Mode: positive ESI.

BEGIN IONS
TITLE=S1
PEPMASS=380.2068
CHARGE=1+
257.1541 23 C17H21O2+
271.1703 28 C18H23O2+
285.1497 30 C18H21O3+ (loss of C2H9NO3)
299.1655 45
317.1761 48
327.1605 37
331.1559 22
345.1699 100 C20H25O5+ (loss of H2O + NH3)
363.1818 91
380.2115 23 C20H30NO6+ precursor
END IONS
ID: Ion C20H30NO6+, likely [M+NH4]+ of C20H26O6; structure open. Retention time: 469 s.

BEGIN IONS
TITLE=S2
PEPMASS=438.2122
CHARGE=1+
143.0856 42 C11H11+
157.1014 36 C12H13+
343.1543 56 C20H23O5+ (loss of C2H9NO3)
357.1697 42 C21H25O5+ (loss of CH7NO3)
371.1476 38
375.1805 59 C21H27O6+ (loss of CH5NO2)
385.2060 46
403.1745 100 C22H27O7+ (loss of H2O + NH3)
403.2143 52
421.1817 84
END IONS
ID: Ion C22H32NO8+, likely [M+NH4]+ of C22H28O8; structure open. Retention time: 469 s.

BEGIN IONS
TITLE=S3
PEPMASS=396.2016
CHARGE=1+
100.0758 82
301.1439 45 C18H21O4+ (loss of C2H9NO3)
315.1593 44 C19H23O4+ (loss of CH7NO3)
315.1962 39
333.1700 64 C19H25O5+ (loss of CH5NO2)
343.1911 53
347.1495 39 C19H23O6+ (loss of CH7NO)
361.1646 95 C20H25O6+ (loss of H2O + NH3)
361.2024 78
379.1753 100 C20H27O7+ (loss of NH3)
END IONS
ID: The ion is C20H30NO7+. Retention time: 470 s.

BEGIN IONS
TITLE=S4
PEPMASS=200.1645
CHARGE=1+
81.0701 100 C6H9+
85.0650 53 C5H9O+
95.0856 96 C7H11+
105.0700 15 C8H9+ (loss of C3H13NO2)
119.0857 16 C9H11+ (loss of C2H11NO2)
121.1013 15 C9H13+ (loss of C2H9NO2)
123.1170 16 C9H15+ (loss of C2H7NO2)
147.1170 64 C11H15+ (loss of 2 H2O + NH3)
165.1276 44 C11H17O+ (loss of H2O + NH3)
183.1382 19 C11H19O2+ (loss of NH3)
END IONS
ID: The ion is C11H22NO2+. Retention time: 471 s.

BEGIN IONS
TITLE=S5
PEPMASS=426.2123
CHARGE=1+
331.1542 55 C19H23O5+ (loss of C2H9NO3)
345.1700 52 C20H25O5+ (loss of CH7NO3)
349.1647 45 C19H25O6+ (loss of C2H7NO2)
359.1490 54 C20H23O6+ (loss of CH9NO2)
363.1805 51 C20H27O6+ (loss of CH5NO2)
373.1638 45
377.1599 67 C20H25O7+ (loss of CH7NO)
391.1751 100 C21H27O7+ (loss of H2O + NH3)
391.2138 44
409.1840 65
END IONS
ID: Ion C21H32NO8+, likely [M+NH4]+ of C21H28O8; structure open. Retention time: 472 s.

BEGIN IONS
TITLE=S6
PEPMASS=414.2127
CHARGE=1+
287.1280 44 C17H19O4+
301.1440 56 C18H21O4+
319.1543 69 C18H23O5+ (loss of C2H9NO3)
333.1702 51 C19H25O5+ (loss of CH7NO3)
347.1491 74 C19H23O6+ (loss of CH9NO2)
351.1803 40 C19H27O6+ (loss of CH5NO2)
361.1644 41 C20H25O6+ (loss of 2 H2O + NH3)
365.1597 79 C19H25O7+ (loss of CH7NO)
379.1751 100 C20H27O7+ (loss of H2O + NH3)
397.1880 48
END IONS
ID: Ion C20H32NO8+, likely [M+NH4]+ of C20H28O8; structure open. Retention time: 472 s.

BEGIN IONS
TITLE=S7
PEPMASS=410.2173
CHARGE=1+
255.1383 31
297.1487 31 C19H21O3+
315.1595 46 C19H23O4+ (loss of C2H9NO3)
329.1750 52 C20H25O4+ (loss of CH7NO3)
343.1546 40 C20H23O5+ (loss of CH9NO2)
347.1859 55 C20H27O5+ (loss of CH5NO2)
357.1696 43 C21H25O5+ (loss of 2 H2O + NH3)
361.1650 46 C20H25O6+ (loss of CH7NO)
375.1804 100 C21H27O6+ (loss of H2O + NH3)
393.1916 70 C21H29O7+ (loss of NH3)
END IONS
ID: Ion C21H32NO7+, likely [M+NH4]+ of C21H28O7; structure open. Retention time: 473 s.

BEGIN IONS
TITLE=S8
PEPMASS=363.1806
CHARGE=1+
107.0856 36 C8H11+
119.0858 39 C9H11+
257.1547 40 C17H21O2+
285.1499 51
299.1655 58
317.1760 46 C19H25O4+ (loss of CH2O2)
327.1602 36 C20H23O4+ (loss of 2 H2O)
345.1709 76 C20H25O5+ (loss of H2O)
345.2078 39
363.1811 100 C20H27O6+ precursor
END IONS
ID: Ion C20H27O6+, likely [M+H]+ of C20H26O6; structure open. Retention time: 474 s.

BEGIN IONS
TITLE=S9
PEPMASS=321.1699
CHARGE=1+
107.0857 46 C8H11+
119.0856 45 C9H11+
213.0913 41
243.1386 44 C16H19O2+ (loss of C2H6O3)
257.1540 56 C17H21O2+ (loss of CH2O2 + H2O)
275.1646 48 C17H23O3+ (loss of CH2O2)
285.1491 43 C18H21O3+ (loss of 2 H2O)
303.1595 84 C18H23O4+ (loss of H2O)
303.1957 46
321.1700 100 C18H25O5+ precursor
END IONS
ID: Ion C18H25O5+, likely [M+H]+ of C18H24O5; structure open. Retention time: 475 s.

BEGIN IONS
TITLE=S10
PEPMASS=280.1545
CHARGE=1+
143.0857 42 C11H11+
167.0856 42 C13H11+
185.0963 100 C13H13O+ (loss of C2H9NO3)
189.0911 15 C12H13O2+ (loss of C3H9NO2)
209.0967 7 C15H13O+ (loss of H9NO3)
217.1227 61 C14H17O2+ (loss of CH5NO2)
227.1071 43 C15H15O2+ (loss of 2 H2O + NH3)
245.1181 9 C15H17O3+ (loss of H2O + NH3)
263.1284 12 C15H19O4+ (loss of NH3)
280.1574 11 C15H22NO4+ precursor
END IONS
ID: The ion is C15H22NO4+. Retention time: 475 s.

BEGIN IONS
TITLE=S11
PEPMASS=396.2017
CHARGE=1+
89.0597 42 C4H9O2+
315.1592 56 C19H23O4+ (loss of CH7NO3)
319.1546 57 C18H23O5+ (loss of C2H7NO2)
333.1698 67 C19H25O5+ (loss of CH5NO2)
343.1540 45 C20H23O5+ (loss of 2 H2O + NH3)
343.1908 40
347.1495 59 C19H23O6+ (loss of CH7NO)
361.1647 100 C20H25O6+ (loss of H2O + NH3)
361.2022 63
379.1738 99
END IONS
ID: Ion C20H30NO7+, likely [M+NH4]+ of C20H26O7; structure open. Retention time: 476 s.

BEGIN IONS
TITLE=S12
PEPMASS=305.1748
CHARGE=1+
121.1013 20 C9H13+
123.1168 21
133.1012 22 C10H13+
145.1012 21 C11H13+
157.1013 23 C12H13+
159.1171 25 C12H15+
171.1169 25 C13H15+
245.1540 28 C16H21O2+ (loss of C2H4O2)
287.1648 40 C18H23O3+ (loss of H2O)
305.1755 100 C18H25O4+ precursor
END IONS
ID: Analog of parthenolide (C=C1C(=O)OC2C1CCC(C)=CCCC1(C)OC21); mass difference +56.0262, +C3H4O. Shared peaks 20, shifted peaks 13. Ion C18H25O4+, neutral C18H24O4. Treat the relationship as a lead only. Retention time: 476 s.

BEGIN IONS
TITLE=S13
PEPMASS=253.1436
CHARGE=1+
85.0650 100 C5H9O+
107.0856 29 C8H11+
113.0598 36 C6H9O2+
125.0962 18 C8H13O+
133.1013 14 C10H13+
159.1170 23 C12H15+ (loss of C2H6O4)
197.0809 21 C10H13O4+ (loss of C4H8)
207.1381 35 C13H19O2+ (loss of CH2O2)
209.1538 26 C13H21O2+ (loss of CO2)
253.1435 28 C14H21O4+ precursor
END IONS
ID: Ion C14H21O4+, likely [M+H]+ of C14H20O4; structure open. Retention time: 485 s.

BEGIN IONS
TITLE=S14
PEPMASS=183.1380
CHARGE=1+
81.0701 7 C6H9+
85.0650 6 C5H9O+ (loss of C6H10O)
91.0544 6 C7H7+ (loss of C4H12O2)
93.0700 82 C7H9+ (loss of C4H10O2)
105.0700 7 C8H9+ (loss of C3H10O2)
109.1013 6 C8H13+ (loss of C3H6O2)
123.1169 12 C9H15+ (loss of C2H4O2)
125.0962 100 C8H13O+ (loss of C3H6O)
133.1013 46 C10H13+ (loss of CH6O2)
151.1119 17 C10H15O+ (loss of CH4O)
END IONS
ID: The ion is C11H19O2+. Retention time: 487 s.

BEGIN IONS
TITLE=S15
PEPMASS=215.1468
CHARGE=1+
77.0058 7 C2H5OS+
81.0701 4 C6H9+
83.0857 7 C6H11+
91.0213 3 C3H7OS+
95.0856 12 C7H11+
97.1013 3 C7H13+
109.1013 13 C8H13+
123.1167 2 C9H15+ (loss of C3H8OS)
165.1639 4 C12H21+ (loss of H2OS)
215.1466 100 C12H23OS+ precursor
END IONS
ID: Ion C12H23OS+, likely [M+H]+ of C12H22OS; structure open. Retention time: 488 s.

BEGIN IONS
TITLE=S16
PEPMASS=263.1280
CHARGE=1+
129.0698 8 C10H9+
141.0698 14 C11H9+
143.0855 45 C11H11+
157.1012 12 C12H13+
167.0855 51 C13H11+ (loss of C2H8O4)
185.0960 100 C13H13O+ (loss of C2H6O3)
203.1066 27 C13H15O2+ (loss of C2H4O2)
217.1224 20 C14H17O2+ (loss of CH2O2)
231.1016 30 C14H15O3+ (loss of CH4O)
249.1122 4 C14H17O4+ (loss of CH2)
END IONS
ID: The ion is C15H19O4+. Retention time: 490 s.

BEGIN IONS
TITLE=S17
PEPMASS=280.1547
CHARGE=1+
129.0699 24 C10H9+
143.0856 26 C11H11+
157.1013 16 C12H13+
167.0857 36 C13H11+
185.0962 100 C13H13O+ (loss of C2H9NO3)
203.1067 34 C13H15O2+ (loss of C2H7NO2)
217.1226 54 C14H17O2+ (loss of CH5NO2)
231.1018 34 C14H15O3+ (loss of CH7NO)
249.1124 17 C14H17O4+ (loss of CH5N)
263.1280 13 C15H19O4+ (loss of NH3)
END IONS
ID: The ion is C15H22NO4+. Retention time: 491 s.

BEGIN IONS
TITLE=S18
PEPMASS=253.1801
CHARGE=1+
85.0650 100 C5H9O+
107.0856 51 C8H11+
119.0857 47 C9H11+
133.1013 46 C10H13+
147.1170 42 C11H15+
159.1171 89 C12H15+ (loss of C3H10O3)
173.1328 60 C13H17+ (loss of C2H8O3)
199.1483 46 C15H19+ (loss of 3 H2O)
217.1590 49 C15H21O+ (loss of 2 H2O)
235.1696 43 C15H23O2+ (loss of H2O)
END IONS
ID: The ion is C15H25O3+. Retention time: 491 s.

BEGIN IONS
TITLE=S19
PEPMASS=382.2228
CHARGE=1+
147.1170 10 C11H15+
217.1227 10 C14H17O2+
273.1851 18 C18H25O2+
283.1689 11 C19H23O2+ (loss of CH9NO4)
291.1955 12 C18H27O3+ (loss of C2H5NO3)
301.1797 31 C19H25O3+ (loss of CH7NO3)
319.1906 22 C19H27O4+ (loss of CH5NO2)
329.1751 18 C20H25O4+ (loss of 2 H2O + NH3)
347.1856 100 C20H27O5+ (loss of H2O + NH3)
365.1969 60 C20H29O6+ (loss of NH3)
END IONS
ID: Ion C20H32NO6+, likely [M+NH4]+ of C20H28O6; structure open. Retention time: 493 s.

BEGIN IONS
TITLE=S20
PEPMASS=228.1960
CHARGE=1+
81.0701 41 C6H9+
83.0857 34 C6H11+
95.0856 100 C7H11+
97.1013 25 C7H13+
109.1013 62 C8H13+
119.0857 20 C9H11+
133.1013 24 C10H13+ (loss of C3H13NO2)
155.0073 16
175.1483 73 C13H19+ (loss of 2 H2O + NH3)
193.1588 28 C13H21O+ (loss of H2O + NH3)
END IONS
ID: The ion is C13H26NO2+. Retention time: 495 s.

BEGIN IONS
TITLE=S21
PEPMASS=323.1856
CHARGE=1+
105.0700 10 C8H9+
107.0856 10 C8H11+
119.0857 11 C9H11+
145.1014 14 C11H13+
157.1014 10 C12H13+
227.1433 13 C16H19O+ (loss of C2H8O4)
245.1538 52 C16H21O2+ (loss of C2H6O3)
255.1382 28 C17H19O2+ (loss of CH8O3)
273.1488 100 C17H21O3+ (loss of CH6O2)
305.1749 16 C18H25O4+ (loss of H2O)
END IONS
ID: Ion C18H27O5+, likely [M+H]+ of C18H26O5; structure open. Retention time: 495 s.

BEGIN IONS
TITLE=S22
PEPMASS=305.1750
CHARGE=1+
119.0856 37 C9H11+
157.1014 43 C12H13+
159.1171 37 C12H15+
171.1171 37 C13H15+
185.1326 32 C14H17+
245.1537 41 C16H21O2+ (loss of C2H4O2)
259.1694 36 C17H23O2+ (loss of CH2O2)
273.1490 33
287.1647 70 C18H23O3+ (loss of H2O)
305.1749 100 C18H25O4+ precursor
END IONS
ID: Level 3: related to the [M+H]+ ion of Damsin, C=C1C(=O)OC2C1CCC(C)C1CCC(=O)C12C, with +C3H4O (+56.0262 Da). 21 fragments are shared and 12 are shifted. So [M+H]+ of C18H24O4. The scaffold is a hypothesis. Co-elutes with S21, which gives this ion as a fragment: possibly formed in the source. Retention time: 497 s.

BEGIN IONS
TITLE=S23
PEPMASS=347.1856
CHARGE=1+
81.0701 23 C6H9+
107.0854 27 C8H11+
119.0857 25 C9H11+
269.1538 29 C18H21O2+ (loss of C2H6O3)
283.1695 34 C19H23O2+ (loss of CH2O2 + H2O)
287.1648 24 C18H23O3+ (loss of C2H4O2)
301.1804 31 C19H25O3+ (loss of CH2O2)
311.1646 24 C20H23O3+ (loss of 2 H2O)
329.1750 64 C20H25O4+ (loss of H2O)
347.1852 100 C20H27O5+ precursor
END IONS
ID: The ion is C20H27O5+. Retention time: 497 s.

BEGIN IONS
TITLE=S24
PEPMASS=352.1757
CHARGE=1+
129.0700 100 C10H9+
157.1014 38 C12H13+
185.0963 71 C13H13O+
227.1071 37 C15H15O2+
289.1449 30
289.1811 32
299.1656 30
317.1395 39 C18H21O5+ (loss of H2O + NH3)
317.1762 61
335.1871 55
END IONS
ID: Ion C18H26NO6+, likely [M+NH4]+ of C18H22O6; structure open. Retention time: 498 s.

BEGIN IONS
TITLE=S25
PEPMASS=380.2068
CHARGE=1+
257.1537 34 C17H21O2+
271.1695 32 C18H23O2+
285.1490 40 C18H21O3+ (loss of C2H9NO3)
299.1645 45 C19H23O3+ (loss of CH7NO3)
313.1438 35 C19H21O4+ (loss of CH9NO2)
317.1752 69 C19H25O4+ (loss of CH5NO2)
327.1587 41 C20H23O4+ (loss of 2 H2O + NH3)
331.1545 32 C19H23O5+ (loss of CH7NO)
345.1702 99 C20H25O5+ (loss of H2O + NH3)
363.1804 100 C20H27O6+ (loss of NH3)
END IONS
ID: Ion C20H30NO6+, likely [M+NH4]+ of C20H26O6; structure open. Retention time: 499 s.

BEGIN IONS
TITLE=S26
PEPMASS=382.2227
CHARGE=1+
121.1015 29 C9H13+
287.1645 33 C18H23O3+ (loss of C2H9NO3)
301.1803 52 C19H25O3+ (loss of CH7NO3)
315.1596 35 C19H23O4+ (loss of CH9NO2)
319.1911 45 C19H27O4+ (loss of CH5NO2)
329.1751 50 C20H25O4+ (loss of 2 H2O + NH3)
333.1704 34 C19H25O5+ (loss of CH7NO)
347.1858 100 C20H27O5+ (loss of H2O + NH3)
365.1582 31
365.1967 69 C20H29O6+ (loss of NH3)
END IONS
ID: Ion C20H32NO6+, likely [M+NH4]+ of C20H28O6; structure open. Retention time: 499 s.

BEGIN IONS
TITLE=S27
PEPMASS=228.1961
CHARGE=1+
81.0701 42 C6H9+
83.0857 36 C6H11+
95.0856 100 C7H11+
97.1013 28 C7H13+
109.1013 63 C8H13+
119.0857 19 C9H11+
133.1013 24 C10H13+ (loss of C3H13NO2)
175.1483 76 C13H19+ (loss of 2 H2O + NH3)
193.1588 31 C13H21O+ (loss of H2O + NH3)
228.1953 14 C13H26NO2+ precursor
END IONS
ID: The ion is C13H26NO2+. Retention time: 502 s.

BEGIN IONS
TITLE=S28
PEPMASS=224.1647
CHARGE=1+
136.0757 2
138.0914 3 C8H12NO+ (loss of C5H10O)
150.0914 3
152.1071 4 C9H14NO+ (loss of C4H8O)
163.0994 4
164.1071 22 C10H14NO+ (loss of C3H8O)
178.1226 5 C11H16NO+ (loss of C2H6O)
180.1385 2
206.1542 74 C13H20NO+ (loss of H2O)
224.1648 100 C13H22NO2+ precursor
END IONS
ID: Ion C13H22NO2+, likely [M+H]+ of C13H21NO2; structure open. Retention time: 502 s.

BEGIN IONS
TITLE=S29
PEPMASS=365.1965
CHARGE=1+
117.0911 23 C6H13O2+
143.0857 100 C11H11+
157.1014 23 C12H13+
167.0855 32 C13H11+
183.0808 29 C13H11O+
185.0963 84 C13H13O+
203.1069 47 C13H15O2+
213.0912 49
275.1281 46 C16H19O4+ (loss of C4H10O2)
347.1860 22 C20H27O5+ (loss of H2O)
END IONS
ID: Ion C20H29O6+, likely [M+H]+ of C20H28O6; structure open. Retention time: 504 s.

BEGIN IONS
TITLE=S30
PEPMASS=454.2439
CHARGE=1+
135.1017 55 C6H15O3+
239.1074 88 C16H15O2+
267.1021 67
285.1127 90
359.1859 74 C21H27O5+ (loss of C2H9NO3)
373.2024 55 C22H29O5+ (loss of CH7NO3)
387.1812 75 C22H27O6+ (loss of CH9NO2)
401.1909 63
405.1961 60
419.2072 100 C23H31O7+ (loss of H2O + NH3)
END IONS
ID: Ion C23H36NO8+, likely [M+NH4]+ of C23H32O8; structure open. Retention time: 506 s.

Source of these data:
Source given for the study: environmental samples
Acquired on: Q Exactive
Study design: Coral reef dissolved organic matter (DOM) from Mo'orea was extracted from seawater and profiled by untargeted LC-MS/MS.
Method: Q Exactive LC-MS/MS, PPL extract
Material: seawater DOM (PPL extract)
Setting: coral reef, Mo'orea
Title: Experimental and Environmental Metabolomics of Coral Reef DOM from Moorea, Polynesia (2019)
